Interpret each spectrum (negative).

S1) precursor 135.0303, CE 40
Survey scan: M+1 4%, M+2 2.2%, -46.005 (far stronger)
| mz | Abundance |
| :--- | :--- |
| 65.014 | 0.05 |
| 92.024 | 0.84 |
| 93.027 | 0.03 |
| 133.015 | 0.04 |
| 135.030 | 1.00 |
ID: Composition C5H3N4O-; not identified further. Estimated probability 1.00. RT = 136 s.
Assigned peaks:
m/z 65.014 C3HN2- (C2H2N2O lost)
m/z 92.024 C4H2N3- (HNCO lost)
m/z 135.030 precursor

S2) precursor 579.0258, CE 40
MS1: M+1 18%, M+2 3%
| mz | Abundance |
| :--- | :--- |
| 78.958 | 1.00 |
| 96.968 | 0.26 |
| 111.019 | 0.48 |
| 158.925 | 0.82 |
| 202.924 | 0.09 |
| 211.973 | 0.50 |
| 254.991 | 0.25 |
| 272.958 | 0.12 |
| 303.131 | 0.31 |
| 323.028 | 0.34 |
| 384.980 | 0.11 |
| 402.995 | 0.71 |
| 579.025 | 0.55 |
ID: Uridine 5'-diphosphoglucuronic acid, C15H22N2O18P2, [M-H]-, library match (level 2). SMILES O=C(O)C1OC(OP(=O)(O)OP(=O)(O)OCC2OC(n3ccc(O)nc3=O)C(O)C2O)C(O)C(O)C1O Isomers are not excluded. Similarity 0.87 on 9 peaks. RT = 141 s.
Assigned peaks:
m/z 78.958 O3P-
m/z 96.968 H2O4P-
m/z 111.019 C4H3N2O2-
m/z 323.028 C7H17O10P2-
m/z 402.995 C14H13O10P2-
m/z 579.025 precursor

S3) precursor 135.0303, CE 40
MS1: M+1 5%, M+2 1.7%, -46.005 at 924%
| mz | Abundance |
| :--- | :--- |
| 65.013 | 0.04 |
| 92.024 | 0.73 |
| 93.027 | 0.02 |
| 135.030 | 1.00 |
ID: Composition C5H3N4O-; not identified further. Estimated probability 1.00. RT = 142 s.
Assigned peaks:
m/z 65.013 C3HN2- (C2H2N2O lost)
m/z 92.024 C4H2N3- (HNCO lost)
m/z 135.030 precursor

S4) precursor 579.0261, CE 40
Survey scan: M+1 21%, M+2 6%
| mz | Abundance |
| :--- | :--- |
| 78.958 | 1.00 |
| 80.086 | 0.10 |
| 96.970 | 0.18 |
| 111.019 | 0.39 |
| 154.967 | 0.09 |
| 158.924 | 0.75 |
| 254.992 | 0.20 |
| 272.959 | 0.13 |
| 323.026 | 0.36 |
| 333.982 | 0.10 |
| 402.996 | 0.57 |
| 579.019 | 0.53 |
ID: Putatively Uridine 5'-diphosphoglucuronic acid (C15H22N2O18P2, [M-H]-): O=C(O)C1OC(OP(=O)(O)OP(=O)(O)OCC2OC(n3ccc(O)nc3=O)C(O)C2O)C(O)C(O)C1O Regioisomers cannot be ruled out by MS2. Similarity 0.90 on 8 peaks. RT = 144 s.
Assigned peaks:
m/z 78.958 O3P-
m/z 96.970 H2O4P-
m/z 111.019 C4H3N2O2-
m/z 323.026 C9H12N2O9P-
m/z 579.019 precursor

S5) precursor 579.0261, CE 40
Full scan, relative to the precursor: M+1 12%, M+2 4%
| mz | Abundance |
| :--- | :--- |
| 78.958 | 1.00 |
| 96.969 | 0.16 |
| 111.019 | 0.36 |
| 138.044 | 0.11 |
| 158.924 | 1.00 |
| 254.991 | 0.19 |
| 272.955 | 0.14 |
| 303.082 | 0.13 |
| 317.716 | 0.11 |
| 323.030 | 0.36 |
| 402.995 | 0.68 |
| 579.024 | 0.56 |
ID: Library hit: Uridine 5'-diphosphoglucuronic acid; C15H22N2O18P2; [M-H]-; O=C(O)C1OC(OP(=O)(O)OP(=O)(O)OCC2OC(n3ccc(O)nc3=O)C(O)C2O)C(O)C(O)C1O. A positional isomer or stereoisomer could give the same spectrum. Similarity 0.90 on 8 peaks. RT = 148 s.
Assigned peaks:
m/z 78.958 O3P-
m/z 96.969 H2O4P-
m/z 111.019 C4H3N2O2-
m/z 323.030 C14H12O7P-
m/z 402.995 C14H13O10P2-
m/z 579.024 precursor

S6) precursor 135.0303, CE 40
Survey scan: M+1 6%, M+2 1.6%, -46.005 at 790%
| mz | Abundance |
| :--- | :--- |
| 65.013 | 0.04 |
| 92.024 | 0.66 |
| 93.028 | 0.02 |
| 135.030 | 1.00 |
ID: Composition C5H3N4O-; not identified further. Estimated probability 1.00. RT = 155 s.
Assigned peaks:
m/z 65.013 C3HN2- (C2H2N2O lost)
m/z 92.024 C4H2N3- (HNCO lost)
m/z 135.030 precursor

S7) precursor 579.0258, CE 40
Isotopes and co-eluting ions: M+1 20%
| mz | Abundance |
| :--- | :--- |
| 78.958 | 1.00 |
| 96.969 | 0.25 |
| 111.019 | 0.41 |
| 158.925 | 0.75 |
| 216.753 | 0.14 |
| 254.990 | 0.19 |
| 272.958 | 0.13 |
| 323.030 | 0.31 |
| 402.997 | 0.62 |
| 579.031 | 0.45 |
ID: Putatively Uridine 5'-diphosphoglucuronic acid (C15H22N2O18P2, [M-H]-): O(CC1OC(n2ccc(O)nc2=O)C(O)C1O)P(=O)(O)OP(=O)(O)OC1OC(C(=O)O)C(O)C(O)C1O No standard was run, so an isomer is possible. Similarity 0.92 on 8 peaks. RT = 160 s.
Assigned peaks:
m/z 78.958 O3P-
m/z 96.969 H2O4P-
m/z 111.019 C4H3N2O2-
m/z 323.030 C14H12O7P-

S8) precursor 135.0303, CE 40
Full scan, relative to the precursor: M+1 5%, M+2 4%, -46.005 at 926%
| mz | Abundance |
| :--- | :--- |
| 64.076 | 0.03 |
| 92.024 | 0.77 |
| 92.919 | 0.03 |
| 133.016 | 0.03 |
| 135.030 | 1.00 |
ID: Composition C5H3N4O-; not identified further. Estimated probability 0.92. RT = 161 s.
Assigned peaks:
m/z 92.024 C4H2N3- (HNCO lost)
m/z 135.030 precursor

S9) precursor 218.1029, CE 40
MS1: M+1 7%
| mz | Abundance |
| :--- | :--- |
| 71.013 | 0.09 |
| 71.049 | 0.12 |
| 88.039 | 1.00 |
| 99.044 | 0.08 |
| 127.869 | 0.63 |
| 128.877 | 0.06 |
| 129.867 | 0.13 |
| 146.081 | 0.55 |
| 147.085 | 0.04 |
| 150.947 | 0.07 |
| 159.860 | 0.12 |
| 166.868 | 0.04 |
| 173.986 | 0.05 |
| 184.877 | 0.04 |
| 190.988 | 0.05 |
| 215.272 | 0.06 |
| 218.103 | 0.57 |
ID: pantothenic acid, CC(C)(CO)C(O)C(=O)NCCC(=O)O; C9H17NO5, [M-H]-. No standard was run. Estimated probability 0.95. RT = 164 s.
Possible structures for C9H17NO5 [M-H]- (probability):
pantothenic acid, CC(C)(CO)C(O)C(=O)NCCC(=O)O, p=0.95
not listed, p=0.05
Assigned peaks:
m/z 71.013 C3H3O2-
m/z 71.049 C4H7O- (piece *C(C)(C)CO)
m/z 88.039 C3H6NO2-
m/z 99.044 C5H7O2-
m/z 146.081 C6H12NO3- (piece *NC(=O)C(O)C(C)(C)CO)
m/z 218.103 precursor

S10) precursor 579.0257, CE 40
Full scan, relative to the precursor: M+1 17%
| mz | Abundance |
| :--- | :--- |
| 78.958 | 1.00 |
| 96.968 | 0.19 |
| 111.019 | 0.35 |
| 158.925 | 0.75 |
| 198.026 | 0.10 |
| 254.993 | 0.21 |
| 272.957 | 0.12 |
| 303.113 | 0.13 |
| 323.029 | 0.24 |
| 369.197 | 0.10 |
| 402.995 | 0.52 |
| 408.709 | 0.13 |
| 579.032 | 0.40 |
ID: Neutral formula C15H22N2O18P2 ([M-H]-); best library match Uridine 5'-diphosphoglucuronic acid, SMILES O1C(OP(=O)(O)OP(=O)(O)OCC2OC(n3ccc(O)nc3=O)C(O)C2O)C(O)C(O)C(O)C1C(=O)O. Isomers are not excluded. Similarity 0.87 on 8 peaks. RT = 164 s.
Assigned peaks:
m/z 78.958 O3P-
m/z 96.968 H2O4P-
m/z 111.019 C4H3N2O2-
m/z 323.029 C7H17O10P2-
m/z 402.995 C14H13O10P2-

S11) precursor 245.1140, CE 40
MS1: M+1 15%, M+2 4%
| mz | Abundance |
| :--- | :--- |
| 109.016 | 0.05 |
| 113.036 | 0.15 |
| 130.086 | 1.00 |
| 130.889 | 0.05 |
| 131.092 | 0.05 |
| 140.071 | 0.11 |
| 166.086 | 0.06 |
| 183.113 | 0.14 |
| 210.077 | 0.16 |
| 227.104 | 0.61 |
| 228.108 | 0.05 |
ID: Ion C10H17N2O5-, likely [M-H]- of C10H18N2O5; structure open. Estimated probability 1.00. RT = 167 s.
Possible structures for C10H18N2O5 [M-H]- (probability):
aspartylleucine, CC(C)CC(NC(=O)C(N)CC(=O)O)C(=O)O, p=0.16
Asp-Ile, CCC(C)C(NC(=O)C(N)CC(=O)O)C(=O)O, p=0.14
not listed, p=0.70
Assigned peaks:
m/z 113.036 C4H5N2O2-
m/z 130.086 C6H12NO2-
m/z 140.071 C7H10NO2-
m/z 166.086 C9H12NO2- (CH5NO3 lost)
m/z 183.113 C9H15N2O2- (CH2O3 lost)

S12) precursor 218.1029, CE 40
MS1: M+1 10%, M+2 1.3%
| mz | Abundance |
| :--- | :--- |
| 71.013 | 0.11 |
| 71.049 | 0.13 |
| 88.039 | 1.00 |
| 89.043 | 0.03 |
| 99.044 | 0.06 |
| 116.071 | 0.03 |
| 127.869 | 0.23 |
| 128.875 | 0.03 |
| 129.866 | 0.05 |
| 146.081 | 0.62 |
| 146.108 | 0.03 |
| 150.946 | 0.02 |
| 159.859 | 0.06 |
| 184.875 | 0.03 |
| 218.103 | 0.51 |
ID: Putatively pantothenic acid (C9H17NO5, [M-H]-): CC(C)(CO)C(O)C(=O)NCCC(=O)O. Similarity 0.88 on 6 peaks. RT = 168 s.
Assigned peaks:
m/z 71.013 C3H3O2-
m/z 71.049 C4H7O- (piece *C(C)(C)CO)
m/z 88.039 C3H6NO2-
m/z 99.044 C5H7O2-
m/z 116.071 C5H10NO2-
m/z 146.081 C6H12NO3- (piece *NC(=O)C(O)C(C)(C)CO)
m/z 218.103 precursor

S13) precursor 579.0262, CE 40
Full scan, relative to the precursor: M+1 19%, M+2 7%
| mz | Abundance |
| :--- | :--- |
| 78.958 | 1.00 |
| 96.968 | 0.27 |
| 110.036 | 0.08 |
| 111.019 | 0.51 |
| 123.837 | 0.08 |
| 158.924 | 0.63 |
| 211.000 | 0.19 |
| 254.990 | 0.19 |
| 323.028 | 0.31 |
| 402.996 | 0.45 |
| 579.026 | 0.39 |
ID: Uridine 5'-diphosphoglucuronic acid, C15H22N2O18P2, [M-H]-, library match (level 2). SMILES O=C(O)C1OC(OP(=O)(O)OP(=O)(O)OCC2OC(n3ccc(O)nc3=O)C(O)C2O)C(O)C(O)C1O Stereochemistry is not determined. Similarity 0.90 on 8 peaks. RT = 168 s.
Assigned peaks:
m/z 78.958 O3P-
m/z 96.968 H2O4P-
m/z 111.019 C4H3N2O2-
m/z 211.000 C5H8O7P-
m/z 254.990 C6H8O9P-
m/z 323.028 C7H17O10P2-
m/z 579.026 precursor

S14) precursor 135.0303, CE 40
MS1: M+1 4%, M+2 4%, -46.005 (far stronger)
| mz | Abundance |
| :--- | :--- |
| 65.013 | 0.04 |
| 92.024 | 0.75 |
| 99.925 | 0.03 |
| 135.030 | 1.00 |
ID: Composition C5H3N4O-; not identified further. Estimated probability 0.92. RT = 171 s.
Assigned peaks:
m/z 65.013 C3HN2- (C2H2N2O lost)
m/z 92.024 C4H2N3- (HNCO lost)
m/z 135.030 precursor

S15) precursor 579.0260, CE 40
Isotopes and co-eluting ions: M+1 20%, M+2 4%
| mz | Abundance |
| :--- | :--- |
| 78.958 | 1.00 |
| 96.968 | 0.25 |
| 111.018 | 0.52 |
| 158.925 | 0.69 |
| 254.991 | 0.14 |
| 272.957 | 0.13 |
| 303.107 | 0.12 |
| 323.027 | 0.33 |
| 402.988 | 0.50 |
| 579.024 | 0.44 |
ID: [M-H]-, C15H22N2O18P2, O=C(O)C1OC(OP(=O)(O)OP(=O)(O)OCC2OC(n3ccc(O)nc3=O)C(O)C2O)C(O)C(O)C1O, Uridine 5'-diphosphoglucuronic acid [level 2] Regioisomers cannot be ruled out by MS2. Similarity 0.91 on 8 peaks. RT = 171 s.
Assigned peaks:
m/z 78.958 O3P-
m/z 96.968 H2O4P-
m/z 111.018 C4H3N2O2-
m/z 579.024 precursor

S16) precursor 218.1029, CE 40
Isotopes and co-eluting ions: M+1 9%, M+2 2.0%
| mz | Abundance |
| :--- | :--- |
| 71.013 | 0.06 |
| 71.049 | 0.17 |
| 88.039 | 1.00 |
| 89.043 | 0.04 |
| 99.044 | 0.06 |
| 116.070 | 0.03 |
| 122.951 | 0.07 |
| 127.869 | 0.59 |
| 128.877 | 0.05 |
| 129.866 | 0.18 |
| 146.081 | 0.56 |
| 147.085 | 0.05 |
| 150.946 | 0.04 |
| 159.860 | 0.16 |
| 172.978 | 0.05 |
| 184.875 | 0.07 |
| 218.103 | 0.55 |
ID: pantothenic acid, CC(C)(CO)C(O)C(=O)NCCC(=O)O; C9H17NO5, [M-H]-. No standard was run. Estimated probability 0.95. RT = 174 s.
Possible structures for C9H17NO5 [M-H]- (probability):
pantothenic acid, CC(C)(CO)C(O)C(=O)NCCC(=O)O, p=0.95
not listed, p=0.05
Assigned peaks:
m/z 71.013 C3H3O2-
m/z 71.049 C4H7O- (piece *C(C)(C)CO)
m/z 88.039 C3H6NO2-
m/z 99.044 C5H7O2-
m/z 146.081 C6H12NO3- (piece *NC(=O)C(O)C(C)(C)CO)
m/z 218.103 precursor

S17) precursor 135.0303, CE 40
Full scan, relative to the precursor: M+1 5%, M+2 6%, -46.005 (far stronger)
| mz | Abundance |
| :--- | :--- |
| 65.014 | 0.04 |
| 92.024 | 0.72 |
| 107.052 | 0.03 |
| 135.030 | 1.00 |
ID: Composition C5H3N4O-; not identified further. Estimated probability 0.92. RT = 174 s.
Assigned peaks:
m/z 65.014 C3HN2- (C2H2N2O lost)
m/z 92.024 C4H2N3- (HNCO lost)
m/z 135.030 precursor

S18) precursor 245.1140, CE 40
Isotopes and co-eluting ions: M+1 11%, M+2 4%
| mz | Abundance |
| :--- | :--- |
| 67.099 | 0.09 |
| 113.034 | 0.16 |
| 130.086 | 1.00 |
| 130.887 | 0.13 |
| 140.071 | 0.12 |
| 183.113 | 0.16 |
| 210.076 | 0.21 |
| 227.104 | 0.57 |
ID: Ion C10H17N2O5-, likely [M-H]- of C10H18N2O5; structure open. Estimated probability 0.99. RT = 174 s.
Possible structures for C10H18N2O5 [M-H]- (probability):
aspartylleucine, CC(C)CC(NC(=O)C(N)CC(=O)O)C(=O)O, p=0.16
Asp-Ile, CCC(C)C(NC(=O)C(N)CC(=O)O)C(=O)O, p=0.14
not listed, p=0.70
Assigned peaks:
m/z 113.034 C4H5N2O2-
m/z 130.086 C6H12NO2-
m/z 140.071 C7H10NO2-
m/z 183.113 C9H15N2O2- (CH2O3 lost)
m/z 210.076 C10H12NO4- (H2O + NH3 lost)

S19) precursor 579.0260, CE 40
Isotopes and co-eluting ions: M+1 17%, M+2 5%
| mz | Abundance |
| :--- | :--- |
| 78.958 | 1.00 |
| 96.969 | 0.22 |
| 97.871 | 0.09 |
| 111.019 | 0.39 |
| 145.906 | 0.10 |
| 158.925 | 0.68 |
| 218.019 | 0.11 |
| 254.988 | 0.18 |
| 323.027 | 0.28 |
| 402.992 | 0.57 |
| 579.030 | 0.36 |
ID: Uridine 5'-diphosphoglucuronic acid, C15H22N2O18P2, [M-H]-, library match (level 2). SMILES OC1C(O)C(OP(=O)(O)OP(=O)(O)OCC2OC(n3ccc(O)nc3=O)C(O)C2O)OC(C(=O)O)C1O Stereochemistry is not determined. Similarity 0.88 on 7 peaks. RT = 175 s.
Assigned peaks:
m/z 78.958 O3P-
m/z 96.969 H2O4P-
m/z 111.019 C4H3N2O2-
m/z 402.992 C9H13N2O12P2-
m/z 579.030 precursor

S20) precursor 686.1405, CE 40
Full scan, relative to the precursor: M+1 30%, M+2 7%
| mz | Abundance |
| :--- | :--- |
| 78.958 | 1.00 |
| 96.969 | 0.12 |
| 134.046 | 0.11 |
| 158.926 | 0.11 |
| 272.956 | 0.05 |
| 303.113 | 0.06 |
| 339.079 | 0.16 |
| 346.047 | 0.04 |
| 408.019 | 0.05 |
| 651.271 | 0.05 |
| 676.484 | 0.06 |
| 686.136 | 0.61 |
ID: 3'-Dephosphocoenzyme A, CC(C)(COP(=O)(O)OP(=O)(O)OCC1OC(n2cnc3c(N)ncnc32)C(O)C1O)C(O)C(=O)NCCC(=O)NCCS; C21H35N7O13P2S, [M-H]-. No standard was run. Estimated probability 0.96. RT = 177 s.
Possible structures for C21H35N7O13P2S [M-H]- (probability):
3'-Dephosphocoenzyme A, CC(C)(COP(=O)(O)OP(=O)(O)OCC1OC(n2cnc3c(N)ncnc32)C(O)C1O)C(O)C(=O)NCCC(=O)NCCS, p=0.96
not listed, p=0.04
Assigned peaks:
m/z 78.958 O3P- metaphosphate
m/z 96.969 H2O4P- dihydrogen phosphate
m/z 134.046 C5H4N5- deprotonated adenine
m/z 686.136 precursor

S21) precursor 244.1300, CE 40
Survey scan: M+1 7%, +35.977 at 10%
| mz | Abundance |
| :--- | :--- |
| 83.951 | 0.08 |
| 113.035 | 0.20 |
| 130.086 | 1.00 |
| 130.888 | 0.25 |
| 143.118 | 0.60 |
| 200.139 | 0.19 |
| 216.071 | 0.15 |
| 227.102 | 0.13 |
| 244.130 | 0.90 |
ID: Composition C10H18N3O4-; not identified further. Likely class: Carboxylic acids and derivatives. Estimated probability 1.00. RT = 180 s.
Assigned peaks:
m/z 113.035 C4H5N2O2-
m/z 130.086 C6H12NO2-
m/z 143.118 C7H15N2O-
m/z 200.139 C9H18N3O2- (CO2 lost)
m/z 227.102 C10H15N2O4- (NH3 lost)
m/z 244.130 precursor

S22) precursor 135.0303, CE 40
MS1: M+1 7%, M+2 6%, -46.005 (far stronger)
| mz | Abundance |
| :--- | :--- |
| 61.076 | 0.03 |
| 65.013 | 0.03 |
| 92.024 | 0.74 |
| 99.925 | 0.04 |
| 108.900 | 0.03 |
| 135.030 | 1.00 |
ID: Composition C5H3N4O-; not identified further. Estimated probability 0.92. RT = 181 s.
Assigned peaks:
m/z 65.013 C3HN2- (C2H2N2O lost)
m/z 92.024 C4H2N3- (HNCO lost)
m/z 135.030 precursor

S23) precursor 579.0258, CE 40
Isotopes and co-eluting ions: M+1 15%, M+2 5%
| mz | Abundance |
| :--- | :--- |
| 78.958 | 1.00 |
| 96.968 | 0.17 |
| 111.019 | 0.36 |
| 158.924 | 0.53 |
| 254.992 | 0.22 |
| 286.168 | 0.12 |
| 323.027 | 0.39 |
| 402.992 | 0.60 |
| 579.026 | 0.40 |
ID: [M-H]- of Uridine 5'-diphosphoglucuronic acid (C15H22N2O18P2); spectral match. O=C(O)C1OC(OP(=O)(O)OP(=O)(O)OCC2OC(n3ccc(O)nc3=O)C(O)C2O)C(O)C(O)C1O A positional isomer or stereoisomer could give the same spectrum. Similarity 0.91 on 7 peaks. RT = 181 s.
Assigned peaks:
m/z 78.958 O3P-
m/z 96.968 H2O4P-
m/z 111.019 C4H3N2O2-
m/z 402.992 C9H13N2O12P2-
m/z 579.026 precursor

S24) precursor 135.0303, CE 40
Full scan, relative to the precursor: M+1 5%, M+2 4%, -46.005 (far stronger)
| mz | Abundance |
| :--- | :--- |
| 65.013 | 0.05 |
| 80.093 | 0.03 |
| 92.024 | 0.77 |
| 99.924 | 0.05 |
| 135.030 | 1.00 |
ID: Composition C5H3N4O-; not identified further. Estimated probability 0.92. RT = 184 s.
Assigned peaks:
m/z 65.013 C3HN2- (C2H2N2O lost)
m/z 92.024 C4H2N3- (HNCO lost)
m/z 135.030 precursor

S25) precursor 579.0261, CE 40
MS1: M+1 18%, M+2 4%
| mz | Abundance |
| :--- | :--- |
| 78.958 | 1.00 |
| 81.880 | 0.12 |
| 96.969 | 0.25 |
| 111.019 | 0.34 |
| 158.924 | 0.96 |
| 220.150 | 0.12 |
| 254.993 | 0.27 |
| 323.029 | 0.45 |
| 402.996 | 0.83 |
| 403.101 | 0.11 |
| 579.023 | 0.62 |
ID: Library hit: Uridine 5'-diphosphoglucuronic acid; C15H22N2O18P2; [M-H]-; O=C(O)C1OC(OP(=O)(O)OP(=O)(O)OCC2OC(n3ccc(O)nc3=O)C(O)C2O)C(O)C(O)C1O. Regioisomers cannot be ruled out by MS2. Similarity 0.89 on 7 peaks. RT = 186 s.
Assigned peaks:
m/z 78.958 O3P-
m/z 96.969 H2O4P-
m/z 111.019 C4H3N2O2-
m/z 323.029 C7H17O10P2-
m/z 579.023 precursor

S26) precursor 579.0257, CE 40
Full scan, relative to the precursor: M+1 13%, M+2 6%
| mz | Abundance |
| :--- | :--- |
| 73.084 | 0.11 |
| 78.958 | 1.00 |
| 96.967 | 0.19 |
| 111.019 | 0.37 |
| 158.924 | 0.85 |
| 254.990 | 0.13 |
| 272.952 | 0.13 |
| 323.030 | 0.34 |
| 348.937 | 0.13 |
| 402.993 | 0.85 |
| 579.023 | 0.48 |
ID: Putatively Uridine 5'-diphosphoglucuronic acid (C15H22N2O18P2, [M-H]-): O=C(O)C1OC(OP(=O)(O)OP(=O)(O)OCC2OC(n3ccc(O)nc3=O)C(O)C2O)C(O)C(O)C1O Stereochemistry is not determined. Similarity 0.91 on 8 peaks. RT = 190 s.
Assigned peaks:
m/z 78.958 O3P-
m/z 111.019 C4H3N2O2-
m/z 254.990 C6H8O9P-
m/z 272.952 C4H4NO11P-•
m/z 323.030 C14H12O7P-
m/z 402.993 C9H13N2O12P2-
m/z 579.023 precursor

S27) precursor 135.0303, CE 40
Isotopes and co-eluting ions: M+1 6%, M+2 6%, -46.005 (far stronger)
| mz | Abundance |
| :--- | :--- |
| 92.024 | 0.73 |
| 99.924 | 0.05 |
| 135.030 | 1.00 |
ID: Composition C5H3N4O-; not identified further. Estimated probability 0.92. RT = 190 s.
Assigned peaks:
m/z 92.024 C4H2N3- (HNCO lost)
m/z 135.030 precursor

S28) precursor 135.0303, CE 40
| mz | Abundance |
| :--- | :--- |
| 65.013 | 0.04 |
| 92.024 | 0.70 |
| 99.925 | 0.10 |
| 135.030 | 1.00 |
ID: Composition C5H3N4O-; not identified further. Estimated probability 0.92. RT = 194 s.
Assigned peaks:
m/z 65.013 C3HN2- (C2H2N2O lost)
m/z 92.024 C4H2N3- (HNCO lost)
m/z 135.030 precursor

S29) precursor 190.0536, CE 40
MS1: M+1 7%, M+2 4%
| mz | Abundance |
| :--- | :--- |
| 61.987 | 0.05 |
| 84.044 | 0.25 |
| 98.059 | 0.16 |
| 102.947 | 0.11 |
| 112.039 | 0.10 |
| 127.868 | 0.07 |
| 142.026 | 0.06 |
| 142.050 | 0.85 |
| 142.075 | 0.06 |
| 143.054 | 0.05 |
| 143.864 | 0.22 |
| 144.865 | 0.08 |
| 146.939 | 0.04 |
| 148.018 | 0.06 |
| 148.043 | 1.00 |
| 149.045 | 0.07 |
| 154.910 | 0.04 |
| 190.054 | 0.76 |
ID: Level 2: N-acetyl-dl-methionine | C7H13NO3S | [M-H]- | CSCCC(N=C(C)O)C(=O)O. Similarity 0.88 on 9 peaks. RT = 194 s.
Assigned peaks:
m/z 84.044 C4H6NO-
m/z 112.039 C5H6NO2- (C2H6OS lost)
m/z 142.050 C6H8NO3- (CH4S lost)
m/z 148.043 C5H10NO2S- (C2H2O lost)
m/z 190.054 precursor

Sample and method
Organism: Homo sapiens
Acquired on: Thermo Q Exactive HF-X Orbitrap
Preparation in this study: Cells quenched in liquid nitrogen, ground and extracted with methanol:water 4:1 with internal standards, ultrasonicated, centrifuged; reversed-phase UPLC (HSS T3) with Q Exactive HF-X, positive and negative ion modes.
Run details: strain: SNU-668 Erastin-resistant; method: negative ion mode; genotype: non-targeting control shRNA; material: gastric cancer cells; sample source: NC6
Study: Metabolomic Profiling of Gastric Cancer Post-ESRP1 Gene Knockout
